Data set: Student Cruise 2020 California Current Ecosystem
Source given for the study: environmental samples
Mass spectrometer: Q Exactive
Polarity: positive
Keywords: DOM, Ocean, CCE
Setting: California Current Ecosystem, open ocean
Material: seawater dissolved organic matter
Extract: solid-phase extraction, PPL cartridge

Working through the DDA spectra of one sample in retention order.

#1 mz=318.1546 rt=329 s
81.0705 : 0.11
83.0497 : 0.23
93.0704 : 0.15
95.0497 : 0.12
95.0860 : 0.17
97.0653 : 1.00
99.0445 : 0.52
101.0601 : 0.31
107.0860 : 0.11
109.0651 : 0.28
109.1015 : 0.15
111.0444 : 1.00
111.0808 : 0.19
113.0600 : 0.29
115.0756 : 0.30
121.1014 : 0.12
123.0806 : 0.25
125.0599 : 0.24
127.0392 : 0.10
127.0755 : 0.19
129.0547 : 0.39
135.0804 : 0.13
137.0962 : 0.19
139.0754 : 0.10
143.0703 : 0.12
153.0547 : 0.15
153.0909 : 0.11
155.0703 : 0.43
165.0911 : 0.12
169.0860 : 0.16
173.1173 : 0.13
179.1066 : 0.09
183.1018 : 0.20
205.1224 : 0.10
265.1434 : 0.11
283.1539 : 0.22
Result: C14H24NO7+; most likely C14H20O7 as [M+NH4]+. No structure assigned. (p = 0.91).
Assigned peaks: 205.1224 = C13H17O2+; 183.1018 = C10H15O3+; 179.1066 = C11H15O2+; 173.1173 = C9H17O3+; 169.0860 = C9H13O3+; 165.0911 = C10H13O2+; 155.0703 = C8H11O3+; 153.0909 = C9H13O2+; 153.0547 = C8H9O3+; 143.0703 = C7H11O3+; 139.0754 = C8H11O2+; 135.0804 = C9H11O+; 129.0547 = C6H9O3+; 127.0755 = C7H11O2+; 127.0392 = C6H7O3+; 125.0599 = C7H9O2+; 115.0756 = C6H11O2+; 113.0600 = C6H9O2+; 111.0808 = C7H11O+; 111.0444 = C6H7O2+; 109.1015 = C8H13+; 109.0651 = C7H9O+; 107.0860 = C8H11+; 101.0601 = C5H9O2+; 99.0445 = C5H7O2+; 97.0653 = C6H9O+; 95.0860 = C7H11+; 95.0497 = C6H7O+; 93.0704 = C7H9+; 83.0497 = C5H7O+; 81.0705 = C6H9+

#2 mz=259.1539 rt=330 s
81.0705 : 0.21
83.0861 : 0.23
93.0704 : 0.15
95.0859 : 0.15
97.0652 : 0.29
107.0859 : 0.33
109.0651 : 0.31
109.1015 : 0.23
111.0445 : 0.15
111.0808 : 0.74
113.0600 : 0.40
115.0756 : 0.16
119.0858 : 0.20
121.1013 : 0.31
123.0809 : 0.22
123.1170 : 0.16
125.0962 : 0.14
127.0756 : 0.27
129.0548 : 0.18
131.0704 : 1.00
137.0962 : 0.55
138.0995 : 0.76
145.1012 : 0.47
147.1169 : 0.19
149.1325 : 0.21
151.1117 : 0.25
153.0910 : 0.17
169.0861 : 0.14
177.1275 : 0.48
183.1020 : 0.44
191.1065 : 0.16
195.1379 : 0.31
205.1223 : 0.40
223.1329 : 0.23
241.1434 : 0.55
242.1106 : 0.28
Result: C13H23O5+; most likely C13H22O5 as [M+H]+. No structure assigned. (p = 0.93).
Assigned peaks: 241.1434 = C13H21O4+ loss of H2O; 223.1329 = C13H19O3+ loss of 2 H2O; 205.1223 = C13H17O2+ loss of 3 H2O; 195.1379 = C12H19O2+ loss of CH2O2 + H2O; 191.1065 = C12H15O2+ loss of CH8O3; 183.1020 = C10H15O3+ loss of C3H8O2; 177.1275 = C12H17O+ loss of CH6O4; 169.0861 = C9H13O3+ loss of C4H10O2; 153.0910 = C9H13O2+; 151.1117 = C10H15O+; 149.1325 = C11H17+; 147.1169 = C11H15+; 145.1012 = C11H13+; 131.0704 = C6H11O3+; 129.0548 = C6H9O3+; 127.0756 = C7H11O2+; 125.0962 = C8H13O+; 123.1170 = C9H15+; 119.0858 = C9H11+; 115.0756 = C6H11O2+; 113.0600 = C6H9O2+; 111.0808 = C7H11O+; 111.0445 = C6H7O2+; 109.1015 = C8H13+; 109.0651 = C7H9O+; 107.0859 = C8H11+; 97.0652 = C6H9O+; 95.0859 = C7H11+; 93.0704 = C7H9+; 83.0861 = C6H11+; 81.0705 = C6H9+

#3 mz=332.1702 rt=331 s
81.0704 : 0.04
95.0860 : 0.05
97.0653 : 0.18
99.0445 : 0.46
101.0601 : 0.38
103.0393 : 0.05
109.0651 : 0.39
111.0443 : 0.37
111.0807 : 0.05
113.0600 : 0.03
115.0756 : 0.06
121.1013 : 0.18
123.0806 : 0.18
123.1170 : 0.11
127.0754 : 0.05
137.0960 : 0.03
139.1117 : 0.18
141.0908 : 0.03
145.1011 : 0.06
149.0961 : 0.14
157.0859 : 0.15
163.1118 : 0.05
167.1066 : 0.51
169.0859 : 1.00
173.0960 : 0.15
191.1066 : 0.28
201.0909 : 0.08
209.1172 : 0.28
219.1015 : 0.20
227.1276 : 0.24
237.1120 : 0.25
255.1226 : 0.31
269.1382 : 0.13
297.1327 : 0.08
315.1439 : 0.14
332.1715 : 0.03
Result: C15H26NO7+; most likely C15H22O7 as [M+NH4]+. No structure assigned. (p = 0.95).
Assigned peaks: 332.1715 = precursor; 237.1120 = C13H17O4+ loss of C2H9NO3; 227.1276 = C12H19O4+; 219.1015 = C13H15O3+; 209.1172 = C12H17O3+; 201.0909 = C13H13O2+; 191.1066 = C12H15O2+; 173.0960 = C12H13O+; 169.0859 = C9H13O3+; 167.1066 = C10H15O2+; 163.1118 = C11H15O+; 157.0859 = C8H13O3+; 149.0961 = C10H13O+; 145.1011 = C11H13+; 139.1117 = C9H15O+; 127.0754 = C7H11O2+; 123.1170 = C9H15+; 115.0756 = C6H11O2+; 111.0807 = C7H11O+; 111.0443 = C6H7O2+; 109.0651 = C7H9O+; 103.0393 = C4H7O3+; 101.0601 = C5H9O2+; 99.0445 = C5H7O2+; 97.0653 = C6H9O+; 95.0860 = C7H11+; 81.0704 = C6H9+

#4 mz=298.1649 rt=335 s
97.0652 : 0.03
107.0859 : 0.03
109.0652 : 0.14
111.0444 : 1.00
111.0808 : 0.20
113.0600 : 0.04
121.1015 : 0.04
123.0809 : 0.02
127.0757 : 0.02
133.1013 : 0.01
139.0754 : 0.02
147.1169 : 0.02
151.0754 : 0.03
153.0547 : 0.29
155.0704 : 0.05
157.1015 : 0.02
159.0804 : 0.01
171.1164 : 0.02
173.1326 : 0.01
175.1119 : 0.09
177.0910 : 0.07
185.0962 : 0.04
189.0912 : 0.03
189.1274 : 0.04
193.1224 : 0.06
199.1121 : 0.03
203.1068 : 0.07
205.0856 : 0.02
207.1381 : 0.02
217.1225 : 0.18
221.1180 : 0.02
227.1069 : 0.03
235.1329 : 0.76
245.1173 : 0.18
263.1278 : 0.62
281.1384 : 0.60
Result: C15H24NO5+; most likely C15H20O5 as [M+NH4]+. No structure assigned. (p = 0.96).
Assigned peaks: 263.1278 = C15H19O4+ loss of H2O + NH3; 245.1173 = C15H17O3+ loss of 2 H2O + NH3; 235.1329 = C14H19O3+ loss of CH5NO2; 217.1225 = C14H17O2+ loss of CH7NO3; 203.1068 = C13H15O2+ loss of C2H9NO3; 193.1224 = C12H17O2+; 189.1274 = C13H17O+; 177.0910 = C11H13O2+; 175.1119 = C12H15O+; 155.0704 = C8H11O3+; 153.0547 = C8H9O3+; 113.0600 = C6H9O2+; 111.0808 = C7H11O+; 111.0444 = C6H7O2+; 109.0652 = C7H9O+

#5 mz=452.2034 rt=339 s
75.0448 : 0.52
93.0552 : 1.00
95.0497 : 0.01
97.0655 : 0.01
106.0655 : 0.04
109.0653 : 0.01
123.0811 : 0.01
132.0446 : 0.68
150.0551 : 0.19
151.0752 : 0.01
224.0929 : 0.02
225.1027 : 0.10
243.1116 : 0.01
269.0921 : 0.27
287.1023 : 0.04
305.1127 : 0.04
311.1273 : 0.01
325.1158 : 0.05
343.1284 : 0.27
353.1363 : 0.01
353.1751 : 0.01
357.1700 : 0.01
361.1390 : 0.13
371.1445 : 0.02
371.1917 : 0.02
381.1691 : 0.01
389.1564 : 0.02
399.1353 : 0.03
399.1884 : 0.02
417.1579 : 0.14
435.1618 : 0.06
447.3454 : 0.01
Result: C21H30N3O8+; most likely C21H26N2O8 as [M+NH4]+. No structure assigned. Likely class: Benzene and substituted derivatives. (p = 0.91).
Chance of each structure for C21H26N2O8 [M+NH4]+: O=C(Nc1ccc(Cc2ccc(NC(=O)OCC(O)CO)cc2)cc1)OCC(O)CO (in silico): 21%; O=C(Nc1ccc(Cc2ccc(NC(=O)OC(CO)CO)cc2)cc1)OC(CO)CO: 6%; not listed: 73%
Assigned peaks: 343.1284 = C15H21NO8+•; 225.1027 = C14H13N2O+; 150.0551 = C8H8NO2+; 132.0446 = C8H6NO+; 106.0655 = C7H8N+; 93.0552 = C3H9O3+; 75.0448 = C3H7O2+

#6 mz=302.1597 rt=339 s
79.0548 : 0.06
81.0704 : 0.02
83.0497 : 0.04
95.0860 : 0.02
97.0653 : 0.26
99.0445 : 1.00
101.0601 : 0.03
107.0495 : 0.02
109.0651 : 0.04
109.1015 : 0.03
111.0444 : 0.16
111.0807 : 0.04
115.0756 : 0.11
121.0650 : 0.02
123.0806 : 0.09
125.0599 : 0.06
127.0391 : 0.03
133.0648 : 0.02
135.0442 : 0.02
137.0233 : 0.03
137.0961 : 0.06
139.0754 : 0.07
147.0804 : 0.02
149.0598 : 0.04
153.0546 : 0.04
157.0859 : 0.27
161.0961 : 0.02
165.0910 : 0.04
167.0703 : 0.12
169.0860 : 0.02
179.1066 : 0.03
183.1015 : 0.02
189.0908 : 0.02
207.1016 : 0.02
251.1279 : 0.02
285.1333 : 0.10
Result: C14H24NO6+; most likely C14H20O6 as [M+NH4]+. No structure assigned. (p = 0.97).
Assigned peaks: 285.1333 = C14H21O6+ loss of NH3; 167.0703 = C9H11O3+; 165.0910 = C10H13O2+; 157.0859 = C8H13O3+; 153.0546 = C8H9O3+; 139.0754 = C8H11O2+; 125.0599 = C7H9O2+; 115.0756 = C6H11O2+; 111.0444 = C6H7O2+; 109.0651 = C7H9O+; 99.0445 = C5H7O2+; 97.0653 = C6H9O+; 83.0497 = C5H7O+; 79.0548 = C6H7+

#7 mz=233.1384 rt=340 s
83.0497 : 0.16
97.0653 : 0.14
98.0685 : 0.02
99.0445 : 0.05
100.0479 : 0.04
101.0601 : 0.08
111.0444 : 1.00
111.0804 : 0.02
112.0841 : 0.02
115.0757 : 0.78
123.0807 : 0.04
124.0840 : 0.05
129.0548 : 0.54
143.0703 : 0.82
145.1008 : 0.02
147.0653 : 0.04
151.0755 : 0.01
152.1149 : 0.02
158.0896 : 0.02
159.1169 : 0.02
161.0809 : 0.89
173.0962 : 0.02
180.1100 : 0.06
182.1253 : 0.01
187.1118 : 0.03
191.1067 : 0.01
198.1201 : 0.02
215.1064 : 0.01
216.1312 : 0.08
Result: C11H21O5+; most likely C11H20O5 as [M+H]+. No structure assigned. (p = 0.99).
Chance of each structure for C11H20O5 [M+H]+: 6-O-(4-hydroxybutyl) 1-O-methyl hexanedioate, COC(=O)CCCCC(=O)OCCCCO: 26%; 7-(4-hydroxybutoxy)-7-oxoheptanoic acid, O=C(O)CCCCCC(=O)OCCCCO: 16%; neopentyl glycol adipate, CC(C)(CO)COC(=O)CCCCC(=O)O: 3%; not listed: 55%
Assigned peaks: 161.0809 = C7H13O4+ loss of C4H8O; 147.0653 = C6H11O4+ loss of C5H10O; 143.0703 = C7H11O3+ loss of C4H10O2; 129.0548 = C6H9O3+; 115.0757 = C6H11O2+; 111.0444 = C6H7O2+; 101.0601 = C5H9O2+; 99.0445 = C5H7O2+; 97.0653 = C6H9O+; 83.0497 = C5H7O+

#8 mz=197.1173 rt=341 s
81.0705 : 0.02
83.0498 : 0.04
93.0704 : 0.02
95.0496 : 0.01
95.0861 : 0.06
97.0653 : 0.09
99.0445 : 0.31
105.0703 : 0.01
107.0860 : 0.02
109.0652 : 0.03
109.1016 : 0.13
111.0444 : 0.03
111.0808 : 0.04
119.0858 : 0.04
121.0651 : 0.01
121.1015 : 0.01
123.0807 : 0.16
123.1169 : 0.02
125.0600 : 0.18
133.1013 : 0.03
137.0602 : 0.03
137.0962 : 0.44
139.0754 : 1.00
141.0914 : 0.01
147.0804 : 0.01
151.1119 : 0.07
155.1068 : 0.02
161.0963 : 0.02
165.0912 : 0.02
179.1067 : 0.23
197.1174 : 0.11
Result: The ion is C11H17O3+. (p = 1.00).
Assigned peaks: 197.1174 = precursor; 179.1067 = C11H15O2+ loss of H2O; 151.1119 = C10H15O+ loss of CH2O2; 139.0754 = C8H11O2+ loss of C3H6O; 125.0600 = C7H9O2+ loss of C4H8O; 111.0808 = C7H11O+ loss of C4H6O2; 109.1016 = C8H13+ loss of C3H4O3; 99.0445 = C5H7O2+ loss of C6H10O; 97.0653 = C6H9O+; 95.0861 = C7H11+

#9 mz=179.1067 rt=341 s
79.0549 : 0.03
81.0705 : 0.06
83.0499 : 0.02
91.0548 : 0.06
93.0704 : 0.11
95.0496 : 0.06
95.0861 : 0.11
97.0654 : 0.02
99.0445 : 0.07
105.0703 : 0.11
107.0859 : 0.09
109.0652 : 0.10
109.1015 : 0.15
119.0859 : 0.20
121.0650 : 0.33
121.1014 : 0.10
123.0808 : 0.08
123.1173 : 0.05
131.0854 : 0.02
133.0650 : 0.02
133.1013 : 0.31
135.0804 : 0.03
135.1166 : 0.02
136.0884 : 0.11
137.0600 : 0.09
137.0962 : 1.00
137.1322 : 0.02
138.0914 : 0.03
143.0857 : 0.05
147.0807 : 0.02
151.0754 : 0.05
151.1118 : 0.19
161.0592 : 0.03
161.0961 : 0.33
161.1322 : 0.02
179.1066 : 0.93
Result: The ion is C11H15O2+. Likely class: Organooxygen compounds. (p = 1.00).
Assigned peaks: 179.1066 = precursor; 161.0961 = C11H13O+ loss of H2O; 151.1118 = C10H15O+ loss of CO; 151.0754 = C9H11O2+ loss of C2H4; 143.0857 = C11H11+ loss of 2 H2O; 137.0600 = C8H9O2+ loss of C3H6; 136.0884 = C9H12O+•; 133.1013 = C10H13+ loss of CH2O2; 123.1173 = C9H15+ loss of C2O2; 121.0650 = C8H9O+ loss of C3H6O; 119.0859 = C9H11+ loss of C2H4O2; 109.1015 = C8H13+ loss of C3H2O2; 109.0652 = C7H9O+ loss of C4H6O; 107.0859 = C8H11+ loss of C3H4O2; 105.0703 = C8H9+ loss of C3H6O2; 99.0445 = C5H7O2+ loss of C6H8; 95.0861 = C7H11+ loss of C4H4O2; 95.0496 = C6H7O+ loss of C5H8O; 93.0704 = C7H9+ loss of C4H6O2; 91.0548 = C7H7+ loss of C4H8O2; 81.0705 = C6H9+ loss of C5H6O2

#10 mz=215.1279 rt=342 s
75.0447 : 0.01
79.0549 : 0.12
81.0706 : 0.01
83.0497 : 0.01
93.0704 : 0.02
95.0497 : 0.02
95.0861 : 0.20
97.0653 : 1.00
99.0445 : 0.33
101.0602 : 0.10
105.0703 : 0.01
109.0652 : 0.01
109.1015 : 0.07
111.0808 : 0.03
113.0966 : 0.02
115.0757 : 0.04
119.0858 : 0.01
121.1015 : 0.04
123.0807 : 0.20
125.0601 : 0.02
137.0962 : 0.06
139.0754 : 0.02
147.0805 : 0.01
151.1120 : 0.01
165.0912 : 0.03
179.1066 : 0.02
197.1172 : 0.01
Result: The ion is C11H19O4+. (p = 1.00).
Assigned peaks: 109.1015 = C8H13+; 101.0602 = C5H9O2+; 99.0445 = C5H7O2+; 97.0653 = C6H9O+; 95.0861 = C7H11+; 79.0549 = C6H7+

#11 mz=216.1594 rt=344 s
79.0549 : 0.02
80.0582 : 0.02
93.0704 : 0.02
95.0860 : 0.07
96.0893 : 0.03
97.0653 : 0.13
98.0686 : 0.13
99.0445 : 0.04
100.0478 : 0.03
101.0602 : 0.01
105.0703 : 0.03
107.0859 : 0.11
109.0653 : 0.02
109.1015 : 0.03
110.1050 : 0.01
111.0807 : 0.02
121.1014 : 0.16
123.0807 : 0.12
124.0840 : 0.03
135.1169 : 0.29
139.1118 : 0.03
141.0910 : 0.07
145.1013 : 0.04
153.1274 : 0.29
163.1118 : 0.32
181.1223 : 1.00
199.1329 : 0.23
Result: C11H22NO3+; most likely C11H18O3 as [M+NH4]+. No structure assigned. (p = 0.95).
Chance of each structure for C11H18O3 [M+NH4]+: 5-(6-oxoheptyl)oxolan-2-one, CC(=O)CCCCCC1CCC(=O)O1: 30%; undecane-2,5,10-trione, CC(=O)CCCCC(=O)CCC(C)=O: 12%; CC(=O)CCCCC1OC(=O)CC1C (in silico): 4%; not listed: 54%
Assigned peaks: 199.1329 = C11H19O3+ loss of NH3; 181.1223 = C11H17O2+ loss of H2O + NH3; 163.1118 = C11H15O+ loss of 2 H2O + NH3; 153.1274 = C10H17O+ loss of CH5NO2; 141.0910 = C8H13O2+ loss of C3H9NO; 135.1169 = C10H15+ loss of CH7NO3; 107.0859 = C8H11+; 99.0445 = C5H7O2+; 97.0653 = C6H9O+; 95.0860 = C7H11+

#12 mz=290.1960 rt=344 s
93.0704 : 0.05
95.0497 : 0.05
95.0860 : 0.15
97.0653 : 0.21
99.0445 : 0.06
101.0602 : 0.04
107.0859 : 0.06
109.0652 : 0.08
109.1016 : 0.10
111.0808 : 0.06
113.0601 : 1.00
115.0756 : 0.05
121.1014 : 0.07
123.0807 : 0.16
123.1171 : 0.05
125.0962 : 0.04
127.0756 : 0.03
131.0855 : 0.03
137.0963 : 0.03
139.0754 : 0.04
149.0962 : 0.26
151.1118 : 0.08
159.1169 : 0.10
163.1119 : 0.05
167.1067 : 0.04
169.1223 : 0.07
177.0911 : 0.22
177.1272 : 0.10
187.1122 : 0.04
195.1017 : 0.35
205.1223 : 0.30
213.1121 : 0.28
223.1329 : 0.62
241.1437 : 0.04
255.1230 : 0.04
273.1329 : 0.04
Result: C14H28NO5+; most likely C14H24O5 as [M+NH4]+. No structure assigned. (p = 0.97).
Assigned peaks: 223.1329 = C13H19O3+ loss of CH9NO2; 213.1121 = C11H17O4+ loss of C3H11NO; 205.1223 = C13H17O2+ loss of CH11NO3; 195.1017 = C11H15O3+ loss of C3H13NO2; 177.1272 = C12H17O+; 177.0911 = C11H13O2+; 169.1223 = C10H17O2+; 163.1119 = C11H15O+; 159.1169 = C12H15+; 151.1118 = C10H15O+; 149.0962 = C10H13O+; 123.1171 = C9H15+; 115.0756 = C6H11O2+; 113.0601 = C6H9O2+; 111.0808 = C7H11O+; 109.1016 = C8H13+; 109.0652 = C7H9O+; 107.0859 = C8H11+; 101.0602 = C5H9O2+; 99.0445 = C5H7O2+; 97.0653 = C6H9O+; 95.0860 = C7H11+; 95.0497 = C6H7O+; 93.0704 = C7H9+

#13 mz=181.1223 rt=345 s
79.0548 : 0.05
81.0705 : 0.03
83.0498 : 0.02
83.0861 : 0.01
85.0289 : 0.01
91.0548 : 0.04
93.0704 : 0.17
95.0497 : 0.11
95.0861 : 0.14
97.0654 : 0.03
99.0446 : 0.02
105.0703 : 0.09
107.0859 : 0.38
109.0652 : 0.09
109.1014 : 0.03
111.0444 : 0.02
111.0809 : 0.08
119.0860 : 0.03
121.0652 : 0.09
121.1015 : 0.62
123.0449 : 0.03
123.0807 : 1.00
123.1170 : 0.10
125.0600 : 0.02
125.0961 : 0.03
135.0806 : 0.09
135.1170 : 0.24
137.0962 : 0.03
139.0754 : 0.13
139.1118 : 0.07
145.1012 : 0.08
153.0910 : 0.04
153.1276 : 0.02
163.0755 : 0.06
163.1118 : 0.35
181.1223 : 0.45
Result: The ion is C11H17O2+. Possibly formed in the source. (p = 1.00) May be an in-source fragment of 11.
Assigned peaks: 181.1223 = precursor; 163.1118 = C11H15O+ loss of H2O; 145.1012 = C11H13+ loss of 2 H2O; 139.1118 = C9H15O+ loss of C2H2O; 139.0754 = C8H11O2+ loss of C3H6; 135.1170 = C10H15+ loss of CH2O2; 135.0806 = C9H11O+ loss of C2H6O; 123.1170 = C9H15+ loss of C2H2O2; 121.0652 = C8H9O+ loss of C3H8O; 111.0809 = C7H11O+ loss of C4H6O; 109.0652 = C7H9O+ loss of C4H8O; 107.0859 = C8H11+ loss of C3H6O2; 105.0703 = C8H9+ loss of C3H8O2; 95.0861 = C7H11+ loss of C4H6O2; 95.0497 = C6H7O+ loss of C5H10O; 93.0704 = C7H9+ loss of C4H8O2; 79.0548 = C6H7+

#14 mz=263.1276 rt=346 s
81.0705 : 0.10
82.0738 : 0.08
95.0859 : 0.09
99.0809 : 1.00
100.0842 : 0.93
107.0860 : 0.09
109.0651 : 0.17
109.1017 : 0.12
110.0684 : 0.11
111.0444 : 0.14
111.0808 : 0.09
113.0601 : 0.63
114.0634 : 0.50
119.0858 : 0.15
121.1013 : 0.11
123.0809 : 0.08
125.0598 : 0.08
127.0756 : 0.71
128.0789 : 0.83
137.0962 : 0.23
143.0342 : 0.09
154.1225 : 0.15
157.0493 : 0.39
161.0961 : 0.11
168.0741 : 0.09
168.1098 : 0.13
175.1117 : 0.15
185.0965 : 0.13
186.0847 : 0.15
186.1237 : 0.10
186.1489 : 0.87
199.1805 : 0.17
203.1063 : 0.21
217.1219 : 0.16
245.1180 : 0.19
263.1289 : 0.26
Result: The ion is C15H19O4+. (p = 0.99).
Assigned peaks: 263.1289 = precursor; 245.1180 = C15H17O3+ loss of H2O; 185.0965 = C13H13O+ loss of C2H6O3; 175.1117 = C12H15O+ loss of C3H4O3; 161.0961 = C11H13O+; 157.0493 = C7H9O4+; 143.0342 = C6H7O4+; 127.0756 = C7H11O2+; 125.0598 = C7H9O2+; 119.0858 = C9H11+; 113.0601 = C6H9O2+; 111.0808 = C7H11O+; 111.0444 = C6H7O2+; 109.1017 = C8H13+; 109.0651 = C7H9O+; 107.0860 = C8H11+; 99.0809 = C6H11O+; 95.0859 = C7H11+; 81.0705 = C6H9+

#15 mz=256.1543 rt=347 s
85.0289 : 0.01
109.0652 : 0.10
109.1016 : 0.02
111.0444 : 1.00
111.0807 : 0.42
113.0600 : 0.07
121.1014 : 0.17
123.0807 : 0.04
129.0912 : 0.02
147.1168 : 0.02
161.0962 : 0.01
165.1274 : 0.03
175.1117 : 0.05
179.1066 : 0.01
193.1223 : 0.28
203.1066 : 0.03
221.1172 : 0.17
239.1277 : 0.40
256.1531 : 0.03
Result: C13H22NO4+; most likely C13H18O4 as [M+NH4]+. No structure assigned. (p = 0.98).
Assigned peaks: 256.1531 = precursor; 239.1277 = C13H19O4+ loss of NH3; 221.1172 = C13H17O3+ loss of H2O + NH3; 193.1223 = C12H17O2+ loss of CH5NO2; 175.1117 = C12H15O+ loss of CH7NO3; 113.0600 = C6H9O2+; 111.0807 = C7H11O+; 111.0444 = C6H7O2+; 109.0652 = C7H9O+

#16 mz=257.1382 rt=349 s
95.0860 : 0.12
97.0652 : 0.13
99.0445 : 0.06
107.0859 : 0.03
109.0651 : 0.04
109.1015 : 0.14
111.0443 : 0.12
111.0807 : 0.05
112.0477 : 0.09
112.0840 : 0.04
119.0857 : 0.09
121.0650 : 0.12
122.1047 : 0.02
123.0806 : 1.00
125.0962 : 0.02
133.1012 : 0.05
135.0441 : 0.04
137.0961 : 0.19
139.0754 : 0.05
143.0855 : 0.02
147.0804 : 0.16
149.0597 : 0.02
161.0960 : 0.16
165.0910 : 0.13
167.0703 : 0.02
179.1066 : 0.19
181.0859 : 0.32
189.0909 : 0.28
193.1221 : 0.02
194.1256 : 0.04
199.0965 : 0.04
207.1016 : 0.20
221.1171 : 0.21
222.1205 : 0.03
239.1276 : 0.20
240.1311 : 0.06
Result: The ion is C13H21O5+. (p = 1.00).
Assigned peaks: 221.1171 = C13H17O3+ loss of 2 H2O; 207.1016 = C12H15O3+ loss of CH6O2; 189.0909 = C12H13O2+ loss of CH8O3; 181.0859 = C10H13O3+ loss of C3H8O2; 179.1066 = C11H15O2+ loss of C2H6O3; 165.0910 = C10H13O2+ loss of C3H8O3; 161.0960 = C11H13O+ loss of C2H8O4; 147.0804 = C10H11O+; 139.0754 = C8H11O2+; 133.1012 = C10H13+; 121.0650 = C8H9O+; 119.0857 = C9H11+; 111.0807 = C7H11O+; 111.0443 = C6H7O2+; 109.1015 = C8H13+; 109.0651 = C7H9O+; 99.0445 = C5H7O2+; 97.0652 = C6H9O+; 95.0860 = C7H11+

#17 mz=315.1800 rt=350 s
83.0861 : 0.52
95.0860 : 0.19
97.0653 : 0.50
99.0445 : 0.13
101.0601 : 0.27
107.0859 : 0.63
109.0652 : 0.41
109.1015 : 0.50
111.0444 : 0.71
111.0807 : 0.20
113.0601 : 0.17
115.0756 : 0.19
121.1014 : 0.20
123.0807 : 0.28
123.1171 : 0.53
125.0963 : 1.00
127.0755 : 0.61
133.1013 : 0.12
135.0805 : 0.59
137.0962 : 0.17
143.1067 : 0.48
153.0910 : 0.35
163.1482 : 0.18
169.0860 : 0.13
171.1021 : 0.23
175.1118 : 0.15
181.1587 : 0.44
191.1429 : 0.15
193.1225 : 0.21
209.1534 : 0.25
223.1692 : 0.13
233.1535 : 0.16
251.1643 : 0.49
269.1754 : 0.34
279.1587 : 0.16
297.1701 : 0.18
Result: The ion is C16H27O6+. (p = 0.97).
Assigned peaks: 297.1701 = C16H25O5+ loss of H2O; 269.1754 = C15H25O4+ loss of CH2O2; 251.1643 = C15H23O3+ loss of CH2O2 + H2O; 233.1535 = C15H21O2+ loss of CH6O4; 223.1692 = C14H23O2+ loss of C2H4O4; 193.1225 = C12H17O2+; 191.1429 = C13H19O+; 181.1587 = C12H21O+; 171.1021 = C9H15O3+; 169.0860 = C9H13O3+; 163.1482 = C12H19+; 153.0910 = C9H13O2+; 143.1067 = C8H15O2+; 135.0805 = C9H11O+; 133.1013 = C10H13+; 127.0755 = C7H11O2+; 125.0963 = C8H13O+; 123.1171 = C9H15+; 115.0756 = C6H11O2+; 113.0601 = C6H9O2+; 111.0807 = C7H11O+; 111.0444 = C6H7O2+; 109.1015 = C8H13+; 109.0652 = C7H9O+; 107.0859 = C8H11+; 101.0601 = C5H9O2+; 99.0445 = C5H7O2+; 97.0653 = C6H9O+; 95.0860 = C7H11+; 83.0861 = C6H11+

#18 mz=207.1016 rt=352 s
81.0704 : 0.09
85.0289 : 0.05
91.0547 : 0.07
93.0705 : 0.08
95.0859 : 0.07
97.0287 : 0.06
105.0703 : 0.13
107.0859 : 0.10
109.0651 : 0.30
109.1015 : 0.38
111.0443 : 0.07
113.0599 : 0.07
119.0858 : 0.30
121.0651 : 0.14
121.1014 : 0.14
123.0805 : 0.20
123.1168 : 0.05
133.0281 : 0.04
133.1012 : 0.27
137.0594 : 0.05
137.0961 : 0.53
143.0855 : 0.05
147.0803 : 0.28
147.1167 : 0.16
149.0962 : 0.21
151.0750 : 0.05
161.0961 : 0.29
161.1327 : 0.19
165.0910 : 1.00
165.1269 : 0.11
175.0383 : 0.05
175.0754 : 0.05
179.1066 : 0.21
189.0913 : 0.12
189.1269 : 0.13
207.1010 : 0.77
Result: The ion is C12H15O3+. (p = 1.00).
Assigned peaks: 207.1010 = precursor; 189.0913 = C12H13O2+ loss of H2O; 179.1066 = C11H15O2+ loss of CO; 175.0754 = C11H11O2+ loss of CH4O; 165.0910 = C10H13O2+ loss of C2H2O; 161.0961 = C11H13O+ loss of CH2O2; 151.0750 = C9H11O2+ loss of C3H4O; 149.0962 = C10H13O+ loss of C2H2O2; 147.0803 = C10H11O+ loss of C2H4O2; 143.0855 = C11H11+ loss of CH2O2 + H2O; 137.0594 = C8H9O2+ loss of C4H6O; 133.1012 = C10H13+ loss of C2H2O3; 133.0281 = C8H5O2+ loss of C4H10O; 123.1168 = C9H15+ loss of C3O3; 121.0651 = C8H9O+ loss of C4H6O2; 119.0858 = C9H11+ loss of C3H4O3; 113.0599 = C6H9O2+ loss of C6H6O; 111.0443 = C6H7O2+ loss of C6H8O; 109.1015 = C8H13+ loss of C4H2O3; 109.0651 = C7H9O+ loss of C5H6O2; 107.0859 = C8H11+; 105.0703 = C8H9+; 97.0287 = C5H5O2+; 95.0859 = C7H11+; 93.0705 = C7H9+; 91.0547 = C7H7+; 85.0289 = C4H5O2+; 81.0704 = C6H9+
